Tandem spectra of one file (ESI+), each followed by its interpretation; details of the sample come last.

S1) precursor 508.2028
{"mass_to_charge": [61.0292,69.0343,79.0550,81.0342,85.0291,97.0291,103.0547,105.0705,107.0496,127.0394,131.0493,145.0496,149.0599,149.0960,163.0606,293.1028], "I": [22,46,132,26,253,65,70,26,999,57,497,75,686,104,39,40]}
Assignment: Likely formula C21H30O13 ([M+NH4]+, ion C21H34NO13+). Likely class: Organooxygen compounds. Energy setting: 27.5.
Assigned peaks: 149.0960 C10H13O+ | 149.0599 C9H9O2+ | 145.0496 C6H9O4+ | 131.0493 C9H7O+ | 127.0394 C6H7O3+ | 107.0496 C7H7O+ | 103.0547 C8H7+ | 97.0291 C5H5O2+ | 85.0291 C4H5O2+ | 79.0550 C6H7+ | 69.0343 C4H5O+

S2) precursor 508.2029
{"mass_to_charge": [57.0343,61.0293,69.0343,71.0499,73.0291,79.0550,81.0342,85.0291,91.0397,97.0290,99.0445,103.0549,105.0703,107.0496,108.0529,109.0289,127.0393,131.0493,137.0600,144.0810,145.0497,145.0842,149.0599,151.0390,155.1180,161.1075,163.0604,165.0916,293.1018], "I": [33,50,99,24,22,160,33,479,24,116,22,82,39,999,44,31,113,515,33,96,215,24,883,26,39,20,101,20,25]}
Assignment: Likely formula C21H30O13 ([M+NH4]+, ion C21H34NO13+). Likely class: Organooxygen compounds. Energy setting: 27.5.
Assigned peaks: 163.0604 C6H11O5+ | 149.0599 C9H9O2+ | 145.0497 C6H9O4+ | 131.0493 C9H7O+ | 127.0393 C6H7O3+ | 107.0496 C7H7O+ | 103.0549 C8H7+ | 97.0290 C5H5O2+ | 85.0291 C4H5O2+ | 79.0550 C6H7+ | 69.0343 C4H5O+ | 61.0293 C2H5O2+

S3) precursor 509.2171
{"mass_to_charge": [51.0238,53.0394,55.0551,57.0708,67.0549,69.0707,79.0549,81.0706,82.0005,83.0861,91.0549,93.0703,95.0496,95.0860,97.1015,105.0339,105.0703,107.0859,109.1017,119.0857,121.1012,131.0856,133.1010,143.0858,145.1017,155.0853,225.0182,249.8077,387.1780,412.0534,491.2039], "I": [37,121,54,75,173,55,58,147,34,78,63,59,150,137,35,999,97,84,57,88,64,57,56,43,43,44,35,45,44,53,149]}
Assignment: Tentative composition C29H33O8+. Energy setting: 27.5.
Assigned peaks: 155.0853 C12H11+ | 145.1017 C11H13+ | 143.0858 C11H11+ | 133.1010 C10H13+ | 131.0856 C10H11+ | 121.1012 C9H13+ | 119.0857 C9H11+ | 109.1017 C8H13+ | 107.0859 C8H11+ | 105.0703 C8H9+ | 105.0339 C7H5O+ | 95.0860 C7H11+ | 95.0496 C6H7O+ | 93.0703 C7H9+ | 91.0549 C7H7+ | 83.0861 C6H11+ | 81.0706 C6H9+ | 79.0549 C6H7+ | 69.0707 C5H9+ | 67.0549 C5H7+ | 57.0708 C4H9+ | 55.0551 C4H7+ | 53.0394 C4H5+

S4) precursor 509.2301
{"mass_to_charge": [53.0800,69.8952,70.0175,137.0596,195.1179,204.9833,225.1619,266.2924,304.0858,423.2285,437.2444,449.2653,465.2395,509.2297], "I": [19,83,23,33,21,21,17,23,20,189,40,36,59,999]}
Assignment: No annotation. Energy setting: 27.5.

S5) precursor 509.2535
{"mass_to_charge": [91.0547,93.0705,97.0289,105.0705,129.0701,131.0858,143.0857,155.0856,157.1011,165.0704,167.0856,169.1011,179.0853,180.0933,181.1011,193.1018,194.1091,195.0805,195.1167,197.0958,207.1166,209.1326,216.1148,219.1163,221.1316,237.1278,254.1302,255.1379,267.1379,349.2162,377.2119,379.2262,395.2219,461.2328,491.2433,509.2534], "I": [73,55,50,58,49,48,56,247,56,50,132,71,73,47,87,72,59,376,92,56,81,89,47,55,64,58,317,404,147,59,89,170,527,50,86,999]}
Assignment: Composition C30H37O7+; not identified further. Energy setting: 27.5.
Assigned peaks: 509.2534 C30H37O7+ (precursor) | 491.2433 C30H35O6+ loss of H2O | 461.2328 C29H33O5+ loss of CH4O2 | 395.2219 C25H31O4+ loss of C5H6O3 | 377.2119 C25H29O3+ loss of C5H8O4 | 349.2162 C24H29O2+ loss of C6H8O5 | 267.1379 C18H19O2+ | 255.1379 C17H19O2+ | 254.1302 C17H18O2+• | 237.1278 C17H17O+ | 219.1163 C17H15+ | 209.1326 C16H17+ | 207.1166 C16H15+ | 197.0958 C14H13O+ | 195.1167 C15H15+ | 195.0805 C14H11O+ | 194.1091 C15H14+• | 193.1018 C15H13+ | 181.1011 C14H13+ | 179.0853 C14H11+ | 169.1011 C13H13+ | 167.0856 C13H11+ | 165.0704 C13H9+ | 157.1011 C12H13+ | 155.0856 C12H11+ | 143.0857 C11H11+ | 131.0858 C10H11+ | 129.0701 C10H9+ | 105.0705 C8H9+ | 97.0289 C5H5O2+ | 93.0705 C7H9+ | 91.0547 C7H7+

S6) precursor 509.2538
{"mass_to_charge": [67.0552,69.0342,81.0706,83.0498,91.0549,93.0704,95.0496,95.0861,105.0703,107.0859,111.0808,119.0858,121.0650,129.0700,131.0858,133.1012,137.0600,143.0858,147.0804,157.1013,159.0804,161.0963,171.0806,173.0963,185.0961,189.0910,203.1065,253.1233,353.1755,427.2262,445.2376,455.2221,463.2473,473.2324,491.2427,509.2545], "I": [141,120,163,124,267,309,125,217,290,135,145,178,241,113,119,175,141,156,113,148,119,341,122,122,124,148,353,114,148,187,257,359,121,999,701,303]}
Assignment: Composition C30H37O7+; not identified further. Energy setting: 27.5.
Assigned peaks: 509.2545 C30H37O7+ (precursor) | 491.2427 C30H35O6+ loss of H2O | 473.2324 C30H33O5+ loss of 2 H2O | 463.2473 C29H35O5+ loss of CH2O2 | 455.2221 C30H31O4+ loss of 3 H2O | 445.2376 C29H33O4+ loss of CH2O2 + H2O | 427.2262 C29H31O3+ loss of CH6O4 | 353.1755 C22H25O4+ loss of C8H12O3 | 253.1233 C17H17O2+ | 203.1065 C13H15O2+ | 189.0910 C12H13O2+ | 185.0961 C13H13O+ | 173.0963 C12H13O+ | 171.0806 C12H11O+ | 161.0963 C11H13O+ | 159.0804 C11H11O+ | 157.1013 C12H13+ | 147.0804 C10H11O+ | 143.0858 C11H11+ | 137.0600 C8H9O2+ | 133.1012 C10H13+ | 131.0858 C10H11+ | 129.0700 C10H9+ | 121.0650 C8H9O+ | 119.0858 C9H11+ | 111.0808 C7H11O+ | 107.0859 C8H11+ | 105.0703 C8H9+ | 95.0861 C7H11+ | 95.0496 C6H7O+ | 93.0704 C7H9+ | 91.0549 C7H7+ | 83.0498 C5H7O+ | 81.0706 C6H9+ | 69.0342 C4H5O+ | 67.0552 C5H7+

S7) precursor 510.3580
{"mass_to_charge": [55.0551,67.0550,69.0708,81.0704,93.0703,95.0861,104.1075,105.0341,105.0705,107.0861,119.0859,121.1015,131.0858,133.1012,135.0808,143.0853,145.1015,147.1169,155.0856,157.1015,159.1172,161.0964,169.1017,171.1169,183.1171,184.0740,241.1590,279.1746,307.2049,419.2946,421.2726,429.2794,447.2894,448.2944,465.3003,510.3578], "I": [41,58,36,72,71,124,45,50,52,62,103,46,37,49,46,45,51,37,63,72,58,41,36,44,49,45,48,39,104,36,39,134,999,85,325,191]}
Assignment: Composition C32H48NO4+; not identified further. Energy setting: 27.5.
Assigned peaks: 510.3578 C32H48NO4+ (precursor) | 465.3003 C30H41O4+ loss of C2H7N | 447.2894 C30H39O3+ loss of C2H9NO | 429.2794 C30H37O2+ loss of C2H11NO2 | 241.1590 C17H21O+ | 183.1171 C14H15+ | 171.1169 C13H15+ | 161.0964 C11H13O+ | 159.1172 C12H15+ | 157.1015 C12H13+ | 155.0856 C12H11+ | 145.1015 C11H13+ | 143.0853 C11H11+ | 135.0808 C9H11O+ | 133.1012 C10H13+ | 121.1015 C9H13+ | 119.0859 C9H11+ | 107.0861 C8H11+ | 105.0705 C8H9+ | 105.0341 C7H5O+ | 104.1075 C5H14NO+ | 95.0861 C7H11+ | 93.0703 C7H9+ | 81.0704 C6H9+ | 67.0550 C5H7+ | 55.0551 C4H7+

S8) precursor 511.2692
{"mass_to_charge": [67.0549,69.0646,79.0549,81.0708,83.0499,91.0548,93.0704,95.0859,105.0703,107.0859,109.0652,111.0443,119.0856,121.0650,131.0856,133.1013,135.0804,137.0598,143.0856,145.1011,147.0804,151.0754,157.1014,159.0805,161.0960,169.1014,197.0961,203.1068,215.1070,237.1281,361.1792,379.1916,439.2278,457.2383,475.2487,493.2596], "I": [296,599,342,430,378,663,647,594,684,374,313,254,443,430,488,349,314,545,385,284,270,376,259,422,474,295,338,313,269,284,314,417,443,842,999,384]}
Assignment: Composition C30H39O7+; not identified further. Energy setting: 27.5.
Assigned peaks: 493.2596 C30H37O6+ loss of H2O | 475.2487 C30H35O5+ loss of 2 H2O | 457.2383 C30H33O4+ loss of 3 H2O | 439.2278 C30H31O3+ loss of H8O4 | 379.1916 C24H27O4+ loss of C6H12O3 | 237.1281 C17H17O+ | 215.1070 C14H15O2+ | 203.1068 C13H15O2+ | 197.0961 C14H13O+ | 169.1014 C13H13+ | 161.0960 C11H13O+ | 159.0805 C11H11O+ | 157.1014 C12H13+ | 151.0754 C9H11O2+ | 147.0804 C10H11O+ | 145.1011 C11H13+ | 143.0856 C11H11+ | 137.0598 C8H9O2+ | 135.0804 C9H11O+ | 133.1013 C10H13+ | 131.0856 C10H11+ | 121.0650 C8H9O+ | 119.0856 C9H11+ | 111.0443 C6H7O2+ | 109.0652 C7H9O+ | 107.0859 C8H11+ | 105.0703 C8H9+ | 95.0859 C7H11+ | 93.0704 C7H9+ | 91.0548 C7H7+ | 83.0499 C5H7O+ | 81.0708 C6H9+ | 79.0549 C6H7+ | 67.0549 C5H7+

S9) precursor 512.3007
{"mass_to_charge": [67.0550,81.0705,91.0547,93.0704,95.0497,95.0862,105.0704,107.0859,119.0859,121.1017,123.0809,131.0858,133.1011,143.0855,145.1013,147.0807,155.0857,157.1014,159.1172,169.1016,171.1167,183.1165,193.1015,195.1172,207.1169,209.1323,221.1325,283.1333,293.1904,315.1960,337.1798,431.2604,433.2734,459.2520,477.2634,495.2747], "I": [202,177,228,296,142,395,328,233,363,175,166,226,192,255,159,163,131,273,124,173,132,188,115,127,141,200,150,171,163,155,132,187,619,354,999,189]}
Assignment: Likely formula C30H38O6 ([M+NH4]+, ion C30H42NO6+). Energy setting: 27.5.
Assigned peaks: 495.2747 C30H39O6+ loss of NH3 | 477.2634 C30H37O5+ loss of H2O + NH3 | 433.2734 C29H37O3+ loss of CH5NO3 | 337.1798 C22H25O3+ loss of C8H17NO3 | 315.1960 C20H27O3+ loss of C10H15NO3 | 293.1904 C21H25O+ | 283.1333 C18H19O3+ | 221.1325 C17H17+ | 209.1323 C16H17+ | 207.1169 C16H15+ | 195.1172 C15H15+ | 193.1015 C15H13+ | 183.1165 C14H15+ | 171.1167 C13H15+ | 169.1016 C13H13+ | 159.1172 C12H15+ | 157.1014 C12H13+ | 155.0857 C12H11+ | 147.0807 C10H11O+ | 145.1013 C11H13+ | 143.0855 C11H11+ | 133.1011 C10H13+ | 131.0858 C10H11+ | 123.0809 C8H11O+ | 121.1017 C9H13+ | 119.0859 C9H11+ | 107.0859 C8H11+ | 105.0704 C8H9+ | 95.0862 C7H11+ | 95.0497 C6H7O+ | 93.0704 C7H9+ | 91.0547 C7H7+ | 81.0705 C6H9+ | 67.0550 C5H7+

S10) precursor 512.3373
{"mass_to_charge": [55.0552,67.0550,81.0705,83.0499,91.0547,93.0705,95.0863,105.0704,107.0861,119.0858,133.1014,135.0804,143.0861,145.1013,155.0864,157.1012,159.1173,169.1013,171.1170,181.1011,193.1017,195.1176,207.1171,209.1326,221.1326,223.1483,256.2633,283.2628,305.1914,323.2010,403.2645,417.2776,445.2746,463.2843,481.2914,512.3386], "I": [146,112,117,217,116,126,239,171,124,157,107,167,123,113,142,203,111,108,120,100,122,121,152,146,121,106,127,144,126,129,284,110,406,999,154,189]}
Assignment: Likely formula C31H42O5 ([M+NH4]+, ion C31H46NO5+). Energy setting: 27.5.
Assigned peaks: 512.3386 C31H46NO5+ (precursor) | 463.2843 C30H39O4+ loss of CH7NO | 445.2746 C30H37O3+ loss of CH9NO2 | 403.2645 C28H35O2+ loss of C3H11NO3 | 323.2010 C22H27O2+ loss of C9H19NO3 | 305.1914 C22H25O+ | 283.2628 C18H35O2+ | 256.2633 C16H34NO+ | 223.1483 C17H19+ | 221.1326 C17H17+ | 209.1326 C16H17+ | 207.1171 C16H15+ | 195.1176 C15H15+ | 193.1017 C15H13+ | 181.1011 C14H13+ | 171.1170 C13H15+ | 169.1013 C13H13+ | 159.1173 C12H15+ | 157.1012 C12H13+ | 155.0864 C12H11+ | 145.1013 C11H13+ | 143.0861 C11H11+ | 135.0804 C9H11O+ | 133.1014 C10H13+ | 119.0858 C9H11+ | 107.0861 C8H11+ | 105.0704 C8H9+ | 95.0863 C7H11+ | 93.0705 C7H9+ | 91.0547 C7H7+ | 83.0499 C5H7O+ | 81.0705 C6H9+ | 67.0550 C5H7+ | 55.0552 C4H7+

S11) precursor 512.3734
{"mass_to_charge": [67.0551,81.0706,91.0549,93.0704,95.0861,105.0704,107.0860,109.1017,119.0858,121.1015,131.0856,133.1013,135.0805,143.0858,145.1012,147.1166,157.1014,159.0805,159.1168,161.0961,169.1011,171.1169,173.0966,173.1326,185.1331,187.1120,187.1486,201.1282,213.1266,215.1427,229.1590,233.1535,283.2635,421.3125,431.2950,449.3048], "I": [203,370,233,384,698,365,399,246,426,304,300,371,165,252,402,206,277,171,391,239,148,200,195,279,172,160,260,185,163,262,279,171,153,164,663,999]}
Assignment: Tentative composition C32H50NO4+. Energy setting: 27.5.
Assigned peaks: 449.3048 C30H41O3+ loss of C2H9NO | 431.2950 C30H39O2+ loss of C2H11NO2 | 283.2635 C18H35O2+ | 233.1535 C15H21O2+ | 229.1590 C16H21O+ | 215.1427 C15H19O+ | 201.1282 C14H17O+ | 187.1486 C14H19+ | 187.1120 C13H15O+ | 185.1331 C14H17+ | 173.1326 C13H17+ | 173.0966 C12H13O+ | 171.1169 C13H15+ | 169.1011 C13H13+ | 161.0961 C11H13O+ | 159.1168 C12H15+ | 159.0805 C11H11O+ | 157.1014 C12H13+ | 147.1166 C11H15+ | 145.1012 C11H13+ | 143.0858 C11H11+ | 135.0805 C9H11O+ | 133.1013 C10H13+ | 131.0856 C10H11+ | 121.1015 C9H13+ | 119.0858 C9H11+ | 109.1017 C8H13+ | 107.0860 C8H11+ | 105.0704 C8H9+ | 95.0861 C7H11+ | 93.0704 C7H9+ | 91.0549 C7H7+ | 81.0706 C6H9+ | 67.0551 C5H7+

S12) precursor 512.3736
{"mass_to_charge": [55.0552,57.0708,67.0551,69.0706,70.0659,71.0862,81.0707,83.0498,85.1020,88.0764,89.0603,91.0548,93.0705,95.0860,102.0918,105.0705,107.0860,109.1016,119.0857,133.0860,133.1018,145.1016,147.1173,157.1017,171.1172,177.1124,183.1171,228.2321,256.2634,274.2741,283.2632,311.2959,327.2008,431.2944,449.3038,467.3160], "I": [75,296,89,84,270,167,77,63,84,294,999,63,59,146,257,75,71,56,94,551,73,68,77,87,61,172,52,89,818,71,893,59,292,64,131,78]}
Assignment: Composition C32H50NO4+; not identified further. Energy setting: 27.5.
Assigned peaks: 467.3160 C30H43O4+ loss of C2H7N | 431.2944 C30H39O2+ loss of C2H11NO2 | 311.2959 C20H39O2+ | 283.2632 C18H35O2+ | 274.2741 C16H36NO2+ | 256.2634 C16H34NO+ | 228.2321 C14H30NO+ | 183.1171 C14H15+ | 171.1172 C13H15+ | 157.1017 C12H13+ | 147.1173 C11H15+ | 145.1016 C11H13+ | 133.1018 C10H13+ | 119.0857 C9H11+ | 109.1016 C8H13+ | 107.0860 C8H11+ | 105.0705 C8H9+ | 95.0860 C7H11+ | 93.0705 C7H9+ | 91.0548 C7H7+ | 85.1020 C6H13+ | 83.0498 C5H7O+ | 81.0707 C6H9+ | 71.0862 C5H11+ | 69.0706 C5H9+ | 67.0551 C5H7+ | 57.0708 C4H9+ | 55.0552 C4H7+

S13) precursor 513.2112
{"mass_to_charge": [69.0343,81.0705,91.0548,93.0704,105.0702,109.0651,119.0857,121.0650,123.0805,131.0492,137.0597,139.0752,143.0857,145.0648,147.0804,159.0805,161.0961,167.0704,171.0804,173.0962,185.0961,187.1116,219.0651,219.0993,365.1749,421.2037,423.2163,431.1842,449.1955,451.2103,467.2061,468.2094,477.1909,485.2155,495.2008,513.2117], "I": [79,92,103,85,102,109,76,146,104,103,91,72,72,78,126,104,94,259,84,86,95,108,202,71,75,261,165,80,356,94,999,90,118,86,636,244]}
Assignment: Composition C28H33O9+; not identified further. Likely class: Steroids and steroid derivatives. Energy setting: 27.5.
Assigned peaks: 513.2117 C28H33O9+ (precursor) | 495.2008 C28H31O8+ loss of H2O | 477.1909 C28H29O7+ loss of 2 H2O | 467.2061 C27H31O7+ loss of CH2O2 | 449.1955 C27H29O6+ loss of CH2O2 + H2O | 423.2163 C26H31O5+ loss of C2H2O4 | 365.1749 C23H25O4+ loss of C5H8O5 | 219.0651 C12H11O4+ | 187.1116 C13H15O+ | 185.0961 C13H13O+ | 173.0962 C12H13O+ | 171.0804 C12H11O+ | 167.0704 C9H11O3+ | 161.0961 C11H13O+ | 159.0805 C11H11O+ | 147.0804 C10H11O+ | 145.0648 C10H9O+ | 143.0857 C11H11+ | 139.0752 C8H11O2+ | 137.0597 C8H9O2+ | 131.0492 C9H7O+ | 123.0805 C8H11O+ | 121.0650 C8H9O+ | 119.0857 C9H11+ | 109.0651 C7H9O+ | 105.0702 C8H9+ | 93.0704 C7H9+ | 91.0548 C7H7+ | 81.0705 C6H9+ | 69.0343 C4H5O+

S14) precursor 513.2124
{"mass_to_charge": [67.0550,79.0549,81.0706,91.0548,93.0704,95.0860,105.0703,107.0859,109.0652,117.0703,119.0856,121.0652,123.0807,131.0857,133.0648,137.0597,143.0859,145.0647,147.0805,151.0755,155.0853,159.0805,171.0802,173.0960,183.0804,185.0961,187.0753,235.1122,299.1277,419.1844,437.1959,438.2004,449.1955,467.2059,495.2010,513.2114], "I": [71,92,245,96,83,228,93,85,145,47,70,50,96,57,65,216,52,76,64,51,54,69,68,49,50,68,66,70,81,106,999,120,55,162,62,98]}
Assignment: Composition C28H33O9+; not identified further. Energy setting: 27.5.
Assigned peaks: 513.2114 C28H33O9+ (precursor) | 495.2010 C28H31O8+ loss of H2O | 467.2059 C27H31O7+ loss of CH2O2 | 449.1955 C27H29O6+ loss of CH2O2 + H2O | 437.1959 C26H29O6+ loss of C2H4O3 | 299.1277 C18H19O4+ | 235.1122 C17H15O+ | 187.0753 C12H11O2+ | 185.0961 C13H13O+ | 183.0804 C13H11O+ | 173.0960 C12H13O+ | 171.0802 C12H11O+ | 159.0805 C11H11O+ | 155.0853 C12H11+ | 151.0755 C9H11O2+ | 147.0805 C10H11O+ | 145.0647 C10H9O+ | 143.0859 C11H11+ | 137.0597 C8H9O2+ | 133.0648 C9H9O+ | 131.0857 C10H11+ | 123.0807 C8H11O+ | 121.0652 C8H9O+ | 119.0856 C9H11+ | 117.0703 C9H9+ | 109.0652 C7H9O+ | 107.0859 C8H11+ | 105.0703 C8H9+ | 95.0860 C7H11+ | 93.0704 C7H9+ | 91.0548 C7H7+ | 81.0706 C6H9+ | 79.0549 C6H7+ | 67.0550 C5H7+

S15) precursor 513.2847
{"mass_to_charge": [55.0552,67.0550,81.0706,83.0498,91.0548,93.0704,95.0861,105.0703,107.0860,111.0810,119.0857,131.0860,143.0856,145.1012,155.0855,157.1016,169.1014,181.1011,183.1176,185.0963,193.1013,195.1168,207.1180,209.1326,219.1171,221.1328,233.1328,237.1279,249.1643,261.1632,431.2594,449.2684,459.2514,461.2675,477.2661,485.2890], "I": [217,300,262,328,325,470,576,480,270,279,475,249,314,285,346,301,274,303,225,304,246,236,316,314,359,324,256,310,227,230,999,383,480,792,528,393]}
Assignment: Composition C30H41O7+; not identified further. Energy setting: 27.5.
Assigned peaks: 449.2684 C29H37O4+ loss of CH2O2 + H2O | 431.2594 C29H35O3+ loss of CH6O4 | 261.1632 C20H21+ | 249.1643 C19H21+ | 237.1279 C17H17O+ | 233.1328 C18H17+ | 221.1328 C17H17+ | 219.1171 C17H15+ | 209.1326 C16H17+ | 207.1180 C16H15+ | 195.1168 C15H15+ | 193.1013 C15H13+ | 185.0963 C13H13O+ | 183.1176 C14H15+ | 181.1011 C14H13+ | 169.1014 C13H13+ | 157.1016 C12H13+ | 155.0855 C12H11+ | 145.1012 C11H13+ | 143.0856 C11H11+ | 131.0860 C10H11+ | 119.0857 C9H11+ | 111.0810 C7H11O+ | 107.0860 C8H11+ | 105.0703 C8H9+ | 95.0861 C7H11+ | 93.0704 C7H9+ | 91.0548 C7H7+ | 83.0498 C5H7O+ | 81.0706 C6H9+ | 67.0550 C5H7+ | 55.0552 C4H7+

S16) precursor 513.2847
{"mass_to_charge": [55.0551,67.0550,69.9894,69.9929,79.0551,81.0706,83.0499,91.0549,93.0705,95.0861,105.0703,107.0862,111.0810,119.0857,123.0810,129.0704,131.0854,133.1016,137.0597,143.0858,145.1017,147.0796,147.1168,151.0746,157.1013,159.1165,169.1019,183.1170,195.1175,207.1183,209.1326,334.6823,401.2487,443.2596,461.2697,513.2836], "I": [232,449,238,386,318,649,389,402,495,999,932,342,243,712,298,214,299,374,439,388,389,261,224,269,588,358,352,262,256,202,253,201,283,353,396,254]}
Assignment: Composition C30H41O7+; not identified further. Energy setting: 27.5.
Assigned peaks: 513.2836 C30H41O7+ (precursor) | 401.2487 C28H33O2+ loss of C2H8O5 | 209.1326 C16H17+ | 195.1175 C15H15+ | 183.1170 C14H15+ | 169.1019 C13H13+ | 159.1165 C12H15+ | 157.1013 C12H13+ | 147.1168 C11H15+ | 145.1017 C11H13+ | 143.0858 C11H11+ | 137.0597 C8H9O2+ | 133.1016 C10H13+ | 131.0854 C10H11+ | 129.0704 C10H9+ | 123.0810 C8H11O+ | 119.0857 C9H11+ | 111.0810 C7H11O+ | 107.0862 C8H11+ | 105.0703 C8H9+ | 95.0861 C7H11+ | 93.0705 C7H9+ | 91.0549 C7H7+ | 83.0499 C5H7O+ | 81.0706 C6H9+ | 79.0551 C6H7+ | 67.0550 C5H7+ | 55.0551 C4H7+

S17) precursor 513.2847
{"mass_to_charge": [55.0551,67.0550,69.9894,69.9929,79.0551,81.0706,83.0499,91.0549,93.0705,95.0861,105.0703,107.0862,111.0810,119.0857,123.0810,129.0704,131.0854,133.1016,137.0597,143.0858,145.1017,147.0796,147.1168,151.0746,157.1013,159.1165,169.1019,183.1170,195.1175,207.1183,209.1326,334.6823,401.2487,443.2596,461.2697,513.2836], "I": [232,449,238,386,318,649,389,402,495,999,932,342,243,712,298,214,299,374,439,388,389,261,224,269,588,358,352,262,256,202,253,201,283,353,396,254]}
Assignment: Composition C30H41O7+; not identified further. Energy setting: 27.5.
Assigned peaks: 513.2836 C30H41O7+ (precursor) | 401.2487 C28H33O2+ loss of C2H8O5 | 209.1326 C16H17+ | 195.1175 C15H15+ | 183.1170 C14H15+ | 169.1019 C13H13+ | 159.1165 C12H15+ | 157.1013 C12H13+ | 147.1168 C11H15+ | 145.1017 C11H13+ | 143.0858 C11H11+ | 137.0597 C8H9O2+ | 133.1016 C10H13+ | 131.0854 C10H11+ | 129.0704 C10H9+ | 123.0810 C8H11O+ | 119.0857 C9H11+ | 111.0810 C7H11O+ | 107.0862 C8H11+ | 105.0703 C8H9+ | 95.0861 C7H11+ | 93.0705 C7H9+ | 91.0549 C7H7+ | 83.0499 C5H7O+ | 81.0706 C6H9+ | 79.0551 C6H7+ | 67.0550 C5H7+ | 55.0551 C4H7+

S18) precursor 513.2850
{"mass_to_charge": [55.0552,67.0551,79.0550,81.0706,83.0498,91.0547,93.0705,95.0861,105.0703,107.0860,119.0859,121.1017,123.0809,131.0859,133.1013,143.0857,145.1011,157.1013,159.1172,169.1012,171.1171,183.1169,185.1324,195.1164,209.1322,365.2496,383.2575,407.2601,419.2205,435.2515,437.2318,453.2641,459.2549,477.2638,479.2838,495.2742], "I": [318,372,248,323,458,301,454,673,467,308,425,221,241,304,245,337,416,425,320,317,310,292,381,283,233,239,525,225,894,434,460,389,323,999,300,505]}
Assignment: Composition C30H41O7+; not identified further. Energy setting: 27.5.
Assigned peaks: 495.2742 C30H39O6+ loss of H2O | 477.2638 C30H37O5+ loss of 2 H2O | 459.2549 C30H35O4+ loss of 3 H2O | 453.2641 C28H37O5+ loss of C2H4O2 | 437.2318 C27H33O5+ loss of C3H8O2 | 407.2601 C27H35O3+ loss of C3H6O4 | 383.2575 C25H35O3+ loss of C5H6O4 | 209.1322 C16H17+ | 195.1164 C15H15+ | 185.1324 C14H17+ | 183.1169 C14H15+ | 171.1171 C13H15+ | 169.1012 C13H13+ | 159.1172 C12H15+ | 157.1013 C12H13+ | 145.1011 C11H13+ | 143.0857 C11H11+ | 133.1013 C10H13+ | 131.0859 C10H11+ | 123.0809 C8H11O+ | 121.1017 C9H13+ | 119.0859 C9H11+ | 107.0860 C8H11+ | 105.0703 C8H9+ | 95.0861 C7H11+ | 93.0705 C7H9+ | 91.0547 C7H7+ | 83.0498 C5H7O+ | 81.0706 C6H9+ | 79.0550 C6H7+ | 67.0551 C5H7+ | 55.0552 C4H7+

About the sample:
Source given for the study: Schisandra chinensis
MS platform: Q Exactive
Project: Reference metabolome of Schisandra chinensis, several tissues, redundant spectra removed
